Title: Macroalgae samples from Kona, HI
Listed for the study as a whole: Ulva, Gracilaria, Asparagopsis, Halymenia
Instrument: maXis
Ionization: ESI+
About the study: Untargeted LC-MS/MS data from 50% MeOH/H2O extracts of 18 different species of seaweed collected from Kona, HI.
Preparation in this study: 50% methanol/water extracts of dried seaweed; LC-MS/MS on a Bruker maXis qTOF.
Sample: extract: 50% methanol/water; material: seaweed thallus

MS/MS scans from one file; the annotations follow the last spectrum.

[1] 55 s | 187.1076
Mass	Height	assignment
116.0706	100	C5H10NO2+
137.0118	27
155.0224	24
119.0008	19
103.0065	15
84.0806	12	C5H10N+
165.0077	10
120.0027	6
121.9873	6
138.0128	5
117.0758	5
105.0032	4
129.1019	4	C6H13N2O+
156.0218	4
157.0172	4
139.0106	3
120.9979	3
104.0073	3
133.9889	3
170.0066	3
86.9927	3
82.0663	3
110.0687	3
90.9470	2
131.0204	2
147.0031	2
131.9742	2
153.0088	2
[2] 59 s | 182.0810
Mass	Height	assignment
91.0545	100	C7H7+ benzyl/tropylium
119.0490	55	C8H7O+
136.0755	47	C8H10NO+ tyrosine immonium
95.0495	40	C6H7O+ from *c1ccc(O)cc1
123.0438	39	C7H7O2+
107.0490	17	C7H7O+ hydroxybenzyl
131.0188	7
92.0576	7
118.0652	6
147.0437	5	C9H7O2+
77.0391	5	C6H5+ phenyl
149.0285	5
120.0528	5
137.0784	4
103.0547	4
113.0084	4
109.0643	4	C7H9O+ from *Cc1ccc(O)cc1
124.0470	3
96.0523	2
117.0569	2
105.0449	2
[3] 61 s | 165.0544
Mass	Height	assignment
95.0494	100	C6H7O+
91.0548	37	C7H7+
119.0491	35	C8H7O+
123.0433	34	C7H7O2+
77.0396	20
120.0550	11
124.0479	7
96.0539	6
149.0322	5
84.9578	4
103.0547	4
131.0197	4
94.9968	4
94.0419	4
147.0437	3
92.0599	3
153.0136	3
155.0145	3
113.0099	3
105.0446	3
114.0412	2
135.0029	2
119.0015	2
[4] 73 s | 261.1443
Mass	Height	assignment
86.0968	100	C5H12N+
136.0750	22	C8H10NO+
84.0810	19	C5H10N+
130.0495	18	C5H8NO3+
84.0447	15	C4H6NO+
148.0590	14
91.0548	7
102.0554	7	C4H8NO2+
130.0856	7	C6H12NO2+
87.0995	6
119.0489	5
137.0784	4
147.0787	2
133.0299	2
162.9915	2
216.0311	2
[5] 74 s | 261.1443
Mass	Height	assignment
86.0968	100	C5H12N+
130.0493	15	C5H8NO3+
84.0810	14	C5H10N+
84.0447	10	C4H6NO+
148.0624	10	C8H8N2O+•
102.0557	7	C4H8NO2+
136.0754	7	C8H10NO+
87.1002	4
119.0498	3
216.0313	2
130.0867	2	C6H12NO2+
[6] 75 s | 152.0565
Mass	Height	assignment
135.0300	100	C5H3N4O+
110.0350	41	C4H4N3O+
152.0565	34	C5H6N5O+ precursor
128.0187	31
105.0037	30
86.9939	26
110.0083	18
136.0329	12
123.0142	12
129.0223	9
107.0346	8	C4H3N4+
88.9899	6
146.0293	6
96.9893	6
82.0144	6
132.0490	6
87.9933	5
118.0328	5
106.0042	5
83.0153	5
109.0531	4
101.0254	4
103.0564	4
100.0242	4
125.9907	4
[7] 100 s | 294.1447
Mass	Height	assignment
120.0804	100	C8H10N+
130.0493	51	C5H8NO3+
130.1587	47
136.0750	26	C8H10NO+
147.0753	13
84.0448	12	C4H6NO+
165.0552	9	C9H9O3+
119.0501	8	C8H7O+
123.0435	7	C7H7O2+
103.0535	7	C8H7+
121.0832	6
147.0448	6	C9H7O2+
107.0486	6	C7H7O+
91.0553	5
131.0496	5
198.0547	4	C12H8NO2+
88.1126	4
146.0611	4
84.0816	3
188.0689	3
216.0650	3
152.0583	3
242.0836	2
88.0385	2
182.0831	2
[8] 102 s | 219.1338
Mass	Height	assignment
86.0965	100	C5H12N+
132.1022	19	C6H14NO2+
173.1265	17
128.1057	3
87.0969	3
[9] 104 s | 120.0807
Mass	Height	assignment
103.0544	100	C8H7+
91.0544	41	C7H7+
77.0394	21	C6H5+
95.0496	19
105.0445	14
120.0818	13	C8H10N+ precursor
102.0465	12	C8H6+•
118.0639	9
104.0546	8
93.0676	4
92.0575	4
[10] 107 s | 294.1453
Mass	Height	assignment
120.0805	100	C8H10N+
130.0502	44	C5H8NO3+
136.0752	27	C8H10NO+
165.0545	10
147.0772	10	C5H11N2O3+
121.0836	8
103.0536	7
84.0443	6	C4H6NO+
119.0475	6
123.0432	5
182.0799	4
131.0489	4
91.0533	3
147.0460	3
216.0656	3
135.0661	2
[11] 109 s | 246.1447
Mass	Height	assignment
120.0806	100	C8H10N+
141.1020	27	C7H13N2O+
166.0862	23	C9H12NO2+
110.0233	15	C5H4NO2+
121.0844	13
86.0975	13
113.1076	13	C6H13N2+
85.0404	8	C3H5N2O+
103.0538	7	C8H7+
124.0395	6	C6H6NO2+
98.0243	5	C4H4NO2+
96.0820	5
212.0904	5
84.0809	3
167.0897	3
149.0590	3
87.0549	2
107.0470	2
187.1059	2
[12] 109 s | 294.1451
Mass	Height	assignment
120.0806	100	C8H10N+
130.0502	38	C5H8NO3+
136.0753	25	C8H10NO+
84.0440	17	C4H6NO+
165.0542	13
147.0755	12	C5H11N2O3+
103.0557	9
123.0442	7
121.0838	6
130.1576	5
131.0493	5
147.0444	5
119.0494	5
95.0490	4
107.0466	3
152.0533	3
182.0801	3
120.0574	3

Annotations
1 (187.1076): Ion C8H15N2O3+, likely [M+H]+ of C8H14N2O3; structure open.
2 (182.0810): C9H11NO3, seen as [M+H]+. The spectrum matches Tyrosine, NC(Cc1ccc(O)cc1)C(=O)O (MSI level 2).
3 (165.0544): Ion formula C9H9O3+; adduct and structure open.
4 (261.1443): Tentative: Leu-Glu (C11H20N2O5, [M+H]+), CC(C)CC(N)C(=O)NC(CCC(=O)O)C(=O)O, or a close isomer.
5 (261.1443): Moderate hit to Leu-Glu, CC(C)CC(N)C(=O)NC(CCC(=O)O)C(=O)O; C11H20N2O5 as [M+H]+. The formula is firmer than the structure.
6 (152.0565): Ion formula C5H6N5O+; adduct and structure open. Confidence 1.00.
7 (294.1447): Best ion formula, uncertain: C14H20N3O4+. Confidence 0.67.
8 (219.1338): Ion C9H19N2O4+, likely [M+H]+ of C9H18N2O4; structure open. Class: Carboxylic acids and derivatives.
Ranked candidates for C9H18N2O4 [M+H]+: 30% Serylleucine, CC(C)CC(NC(=O)C(N)CO)C(=O)O | 6% Ser-Ile, CCC(C)C(NC(=O)C(N)CO)C(=O)O | 64% none of these
9 (120.0807): Ion formula C8H10N+; adduct and structure open.
10 (294.1453): Tentative: Phe-Gln (C14H19N3O4, [M+H]+), NC(=O)CCC(NC(=O)C(N)Cc1ccccc1)C(=O)O, or a close isomer.
11 (246.1447): Ion C10H20N3O4+, likely [M+H]+ of C10H19N3O4; structure open. Confidence 0.93.
Ranked candidates for C10H19N3O4 [M+H]+: 27% Asn-Leu, CC(C)CC(NC(=O)C(N)CC(N)=O)C(=O)O | 73% none of these
12 (294.1451): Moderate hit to Phe-Gln, NC(=O)CCC(NC(=O)C(N)Cc1ccccc1)C(=O)O; C14H19N3O4 as [M+H]+. The formula is firmer than the structure.
